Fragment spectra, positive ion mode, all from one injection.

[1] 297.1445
133.065 1000 C9H9O+ (C5H12N2O4 lost)
107.049 520 C7H7O+ (C7H14N2O4 lost)
134.068 105
105.070 75 C8H9+ (C6H12N2O5 lost)
123.081 74
191.107 72 C12H15O2+ (C2H6N2O3 lost)
111.081 58 C7H11O+ (C7H10N2O4 lost)
177.091 56 C11H13O2+ (C3H8N2O3 lost)
153.091 45 C9H13O2+ (C5H8N2O3 lost)
108.053 44
210.120 42
109.065 41 C7H9O+ (C7H12N2O4 lost)
95.086 41 C7H11+
93.070 40
Level 4: C14H20N2O5 | [M+H]+. Retention 3.4 min.

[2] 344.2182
344.217 1000 precursor
221.165 539 C13H21N2O+ (C3H9NO4 lost)
110.072 362 C5H8N3+
102.092 323 C5H12NO+
312.192 287 C15H26N3O4+ (CH4O lost)
294.181 188 C15H24N3O3+ (CH6O2 lost)
156.077 179 C6H10N3O2+ (C10H20O3 lost)
146.118 172 C7H16NO2+ (C9H14N2O3 lost)
123.117 143 C9H15+
86.097 140 C5H12N+
266.186 136 C14H24N3O2+ (C2H6O3 lost)
116.071 120 C5H10NO2+
248.176 108 C14H22N3O+ (C2H8O4 lost)
144.102 103 C7H14NO2+
C16H30N3O5+ fits the precursor and fragments; [M+H]+ of C16H29N3O5. Structure not assigned. Retention 1.5 min.

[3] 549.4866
549.488 1000 precursor
95.086 787 C7H11+
81.071 741 C6H9+
83.086 497 C6H11+
121.101 468
109.102 412 C8H13+
313.273 383 C19H37O3+
97.102 360 C7H13+
308.294 355
135.117 336 C10H15+
85.102 307 C6H13+
93.070 237 C7H9+
123.119 223
111.082 203
C35H65O4+; most likely C35H66O5 as [M+H-H2O]+. No structure assigned. Retention 6.7 min.

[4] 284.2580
266.248 1000 C17H32NO+ (H2O lost)
95.086 263 C7H11+ (C10H23NO2 lost)
267.251 248
253.086 226
81.071 220
109.102 161 C8H13+ (C9H21NO2 lost)
107.086 151 C8H11+ (C9H23NO2 lost)
111.081 151 C7H11O+ (C10H23NO lost)
125.098 148
93.070 144 C7H9+ (C10H25NO2 lost)
83.086 141 C6H11+
97.102 123 C7H13+ (C10H21NO2 lost)
264.237 122
99.045 113 C5H7O2+ (C12H27N lost)
The ion is C17H34NO2+. Retention 4.3 min.

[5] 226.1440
226.144 1000 precursor
180.138 317 C11H18NO+ (CH2O2 lost)
125.096 243
97.102 180 C7H13+ (C5H7NO3 lost)
189.112 145
109.101 108 C8H13+ (C4H7NO3 lost)
110.060 105 C6H8NO+ (C6H12O2 lost)
107.086 101 C8H11+ (C4H9NO3 lost)
156.065 87 C7H10NO3+ (C5H10 lost)
152.143 70 C10H18N+ (C2H2O3 lost)
123.081 58
81.070 53 C6H9+ (C6H11NO3 lost)
196.133 52 C11H18NO2+ (CH2O lost)
93.070 51 C7H9+ (C5H11NO3 lost)
C12H20NO3+; most likely C12H19NO3 as [M+H]+. No structure assigned. Retention 4.0 min.

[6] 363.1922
188.071 1000 C11H10NO2+ (C8H17NO3 lost)
205.097 309 C11H13N2O2+ (C8H14O3 lost)
146.060 189 C9H8NO+
189.074 123
206.101 40
159.092 39 C10H11N2+
167.073 33
Level 3: related to the [M+H]+ ion of Trp-C7:0, CCCCCCC(=O)NC(Cc1c[nH]c2ccccc12)C(=O)O, with +CH2O2 (+46.0055 Da). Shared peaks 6, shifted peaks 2. Ion C19H27N2O5+, neutral C19H26N2O5. The scaffold is a hypothesis. Retention 1.1 min.

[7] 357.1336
327.122 1000 C19H19O5+ (CH2O lost)
137.060 883 C8H9O2+
209.117 778 C12H17O3+ (C8H4O3 lost)
295.190 705
357.133 686 precursor
95.086 652 C7H11+
81.071 536 C6H9+
109.065 519 C7H9O+
125.096 492
99.044 451 C5H7O2+
177.055 450 C10H9O3+ (C10H12O3 lost)
107.086 450 C8H11+
203.070 444 C12H11O3+ (C8H10O3 lost)
95.050 442 C6H7O+
Level 4: C20H21O6+. Retention 3.5 min.

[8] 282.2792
282.279 1000 precursor
95.086 356 C7H11+ (C11H25NO lost)
81.070 304 C6H9+
109.102 225 C8H13+ (C10H23NO lost)
83.086 224 C6H11+ (C12H25NO lost)
97.102 173 C7H13+ (C11H23NO lost)
107.086 151 C8H11+ (C10H25NO lost)
93.070 148 C7H9+ (C11H27NO lost)
121.101 136
99.044 134
252.268 118 C17H34N+ (CH2O lost)
183.102 112
123.117 107 C9H15+ (C9H21NO lost)
237.185 104
The ion is C18H36NO+. Retention 5.1 min.

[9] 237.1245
166.086 1000 C9H12NO2+ (C3H5NO lost)
120.081 745 C8H10N+ (C4H7NO3 lost)
89.060 308
133.086 163
216.054 146
167.090 118
121.084 83
132.081 81 C9H10N+ (C3H7NO3 lost)
191.118 60 C11H15N2O+ (CH2O2 lost)
237.123 51 precursor
178.086 49 C10H12NO2+ (C2H5NO lost)
84.960 40
C12H17N2O3+; most likely C12H16N2O3 as [M+H]+. No structure assigned. Class: Carboxylic acids and derivatives. Retention 1.1 min.
Ranked candidates for C12H16N2O3 [M+H]+: 2-[[2-(methylamino)acetyl]amino]-3-phenylpropanoic acid, CNCC(=O)NC(Cc1ccccc1)C(=O)O (in silico) 0.19; beta-Ala-Phe, NCCC(=O)NC(Cc1ccccc1)C(=O)O 0.04; none of these 0.77

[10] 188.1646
171.138 1000 C10H19O2+ (NH3 lost)
127.112 701 C8H15O+ (C2H7NO lost)
188.164 449 precursor
170.154 322 C10H20NO+ (H2O lost)
109.101 262 C8H13+ (C2H9NO2 lost)
172.141 134
128.115 81
119.086 63
125.096 46
147.117 44
105.070 41
95.086 41 C7H11+ (C3H11NO2 lost)
161.132 38
83.086 38
The ion is C10H22NO2+. Retention 3.4 min.

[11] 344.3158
308.295 1000 C20H38NO+ (2 H2O lost)
309.298 270
97.102 258 C7H13+
81.070 223 C6H9+
95.086 217 C7H11+
109.102 208 C8H13+
278.284 196 C19H36N+ (CH6O3 lost)
83.086 170 C6H11+
125.096 167
127.112 156 C8H15O+
107.086 138 C8H11+
306.279 126
79.055 125 C6H7+
93.070 117 C7H9+
C20H42NO3+; most likely C20H41NO3 as [M+H]+. No structure assigned. Retention 5.0 min.

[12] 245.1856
86.097 1000 C5H12N+ (C7H13NO3 lost)
85.040 146 C3H5N2O+ (C9H20O2 lost)
132.029 127
87.100 68
86.024 42
132.102 38 C6H14NO2+ (C6H11NO lost)
95.050 36
153.091 33
Level 3: C12H24N2O3 | [M+H]+ | Leucylleucine or isomer | O=C(NC(CC(C)C)C(=O)O)C(N)CC(C)C Alternative with the same formula: H-Leu-Ile-OH (CCC(C)C(NC(=O)C(N)CC(C)C)C(=O)O). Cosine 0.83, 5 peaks. Retention 1.8 min.

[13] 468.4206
468.419 1000 precursor
81.070 854 C6H9+
95.086 576 C7H11+
84.081 446 C5H10N+
152.143 346 C10H18N+
109.103 336
107.086 328 C8H11+
135.117 269 C10H15+
93.070 266 C7H9+
121.103 228
220.209 212
123.117 211 C9H15+
410.379 189 C29H48N+ (C3H6O lost)
149.134 173
C32H54NO+; most likely C32H53NO as [M+H]+. No structure assigned. Retention 6.8 min.

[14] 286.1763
127.087 1000 C6H11N2O+ (C7H13NO3 lost)
116.071 861 C5H10NO2+ (C8H14N2O2 lost)
173.092 829 C7H13N2O3+ (C6H11NO lost)
155.081 777 C7H11N2O2+ (C6H13NO2 lost)
86.097 524 C5H12N+
286.179 350 precursor
241.079 221
259.089 211
182.157 197
229.159 179
87.046 154
226.100 130
185.050 119
167.071 94 C9H11O3+ (C4H13N3O lost)
C13H24N3O4+; most likely C13H23N3O4 as [M+H]+. No structure assigned. Retention 1.3 min.
Ranked candidates for C13H23N3O4 [M+H]+: CC(C)CC(N)C(=O)NCC(=O)N1CCCC1C(=O)O 0.21; Gly-Leu-Pro, CC(C)CC(NC(=O)CN)C(=O)N1CCCC1C(=O)O 0.12; Ile-Gly-Pro, CCC(C)C(N)C(=O)NCC(=O)N1CCCC1C(=O)O 0.05; none of these 0.62

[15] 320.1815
146.118 1000 C7H16NO2+ (C6H10N2O4 lost)
86.097 640 C5H12N+
147.076 311 C5H11N2O3+ (C8H15NO3 lost)
175.071 222 C6H11N2O4+ (C7H15NO2 lost)
233.149 182 C10H21N2O4+ (C3H5NO2 lost)
102.055 176 C4H8NO2+
129.066 140 C5H9N2O2+ (C8H17NO4 lost)
188.070 112 C11H10NO2+ (C2H16N2O4 lost)
147.121 107
173.129 83 C8H17N2O2+ (C5H9NO4 lost)
183.113 70 C9H15N2O2+ (C4H11NO4 lost)
302.170 66 C13H24N3O5+ (H2O lost)
84.045 52 C4H6NO+
155.118 50 C8H15N2O+ (C5H11NO5 lost)
C13H26N3O6+; most likely C13H25N3O6 as [M+H]+. No structure assigned. Class: Polypeptides. Retention 1.8 min.
Ranked candidates for C13H25N3O6 [M+H]+: COC(=O)C(CC(C)C)NC(=O)C(CO)NC(=O)C(N)CO (in silico) 0.19; CCC(C)C(NC(=O)C(CO)NC(=O)C(N)CO)C(=O)OC (in silico) 0.03; none of these 0.78

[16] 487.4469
244.227 1000 C14H30NO2+
245.230 204
227.200 170 C14H27O2+
95.086 114 C7H11+
107.086 102 C8H11+
109.102 101 C8H13+
93.070 80 C7H9+
81.070 77 C6H9+
125.096 62
121.101 59
123.117 57 C9H15+
133.101 51 C10H13+
119.086 48 C9H11+
147.117 46 C11H15+
The ion is C28H59N2O4+. Retention 5.0 min.

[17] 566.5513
264.268 1000 C18H34N+
236.237 397 C16H30N+
292.300 264 C20H38N+
265.272 203
282.279 122 C18H36NO+
548.540 94 C36H70NO2+ (H2O lost)
252.268 86 C17H34N+
237.241 69
82.066 67 C5H8N+
293.303 55
250.253 53 C17H32N+
549.544 52
310.310 40 C20H40NO+
254.248 40
[M+H]+ of Cer 36:1;O2, C36H71NO3 (rule-based lipid annotation). Retention 7.2 min.

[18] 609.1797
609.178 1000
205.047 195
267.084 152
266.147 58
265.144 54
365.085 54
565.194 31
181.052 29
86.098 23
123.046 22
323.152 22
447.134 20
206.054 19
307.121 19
No confident match or formula. Retention 2.1 min.

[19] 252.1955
252.196 1000 precursor
206.190 393 C14H24N+ (CH2O2 lost)
150.128 165 C10H16N+ (C5H10O2 lost)
138.128 103 C9H16N+ (C6H10O2 lost)
95.086 96 C7H11+ (C8H15NO2 lost)
81.070 78 C6H9+ (C9H17NO2 lost)
109.101 71 C8H13+ (C7H13NO2 lost)
207.194 70
136.112 61 C9H14N+ (C6H12O2 lost)
164.143 41 C11H18N+ (C4H8O2 lost)
182.118 41 C10H16NO2+ (C5H10 lost)
83.086 38 C6H11+ (C9H15NO2 lost)
94.066 33 C6H8N+ (C9H18O2 lost)
196.133 30 C11H18NO2+ (C4H8 lost)
The ion is C15H26NO2+. Retention 5.3 min.

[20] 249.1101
249.110 1000 precursor
99.044 58 C5H7O2+ (C7H11NaO2 lost)
231.138 57
123.080 57
93.070 57 C7H9+ (C5H9NaO4 lost)
95.086 57 C7H11+ (C5H7NaO4 lost)
107.086 53 C8H11+ (C4H7NaO4 lost)
109.065 52 C7H9O+ (C5H9NaO3 lost)
105.070 50 C8H9+ (C4H9NaO4 lost)
119.086 49 C9H11+ (C3H7NaO4 lost)
133.101 49 C10H13+ (C2H5NaO4 lost)
149.096 49 C10H13O+ (C2H5NaO3 lost)
81.070 48 C6H9+ (C6H9NaO4 lost)
131.086 48 C10H11+ (C2H7NaO4 lost)
C12H18NaO4+; most likely C12H18O4 as [M+Na]+. No structure assigned. Retention 3.4 min.

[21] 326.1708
280.165 1000 C14H22N3O3+ (CH2O2 lost)
326.170 859 precursor
281.170 176
89.060 141 C4H9O2+
110.072 103 C5H8N3+
133.086 79 C6H13O3+ (C9H11N3O2 lost)
262.155 74 C14H20N3O2+ (CH2O2 + H2O lost)
265.155 61 C14H21N2O3+ (CH3NO2 lost)
156.077 37
253.155 36
C15H24N3O5+; most likely C15H23N3O5 as [M+H]+. No structure assigned. Retention 1.8 min.
Ranked candidates for C15H23N3O5 [M+H]+: O=C(O)CCCCCCCC(=O)NC(Cc1cnc[nH]1)C(=O)O (in silico) 0.20; none of these 0.80

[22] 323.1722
120.081 1000 C8H10N+
306.145 927 C15H20N3O4+ (NH3 lost)
113.071 640 C5H9N2O+
166.086 637 C9H12NO2+ (C6H11N3O2 lost)
289.118 467
243.112 394 C14H15N2O2+ (CH8N2O2 lost)
115.087 272 C5H11N2O+
307.156 266
260.140 189 C14H18N3O2+ (CH5NO2 lost)
290.121 118
141.067 110
167.092 103
121.086 97
215.121 81
C15H23N4O4+; most likely C15H22N4O4 as [M+H]+. No structure assigned. Retention 1.1 min.
Ranked candidates for C15H22N4O4 [M+H]+: NC(=O)NCCCC(N)C(=O)NC(Cc1ccccc1)C(=O)O (in silico) 0.21; none of these 0.79

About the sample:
Listed for the study as a whole: Homo sapiens, environmental samples
Instrument: Orbitrap (Q-Exactive)
Preparation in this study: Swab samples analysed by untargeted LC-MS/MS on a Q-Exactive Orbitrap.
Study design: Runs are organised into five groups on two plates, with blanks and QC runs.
Sample metadata: material: swab
Accession: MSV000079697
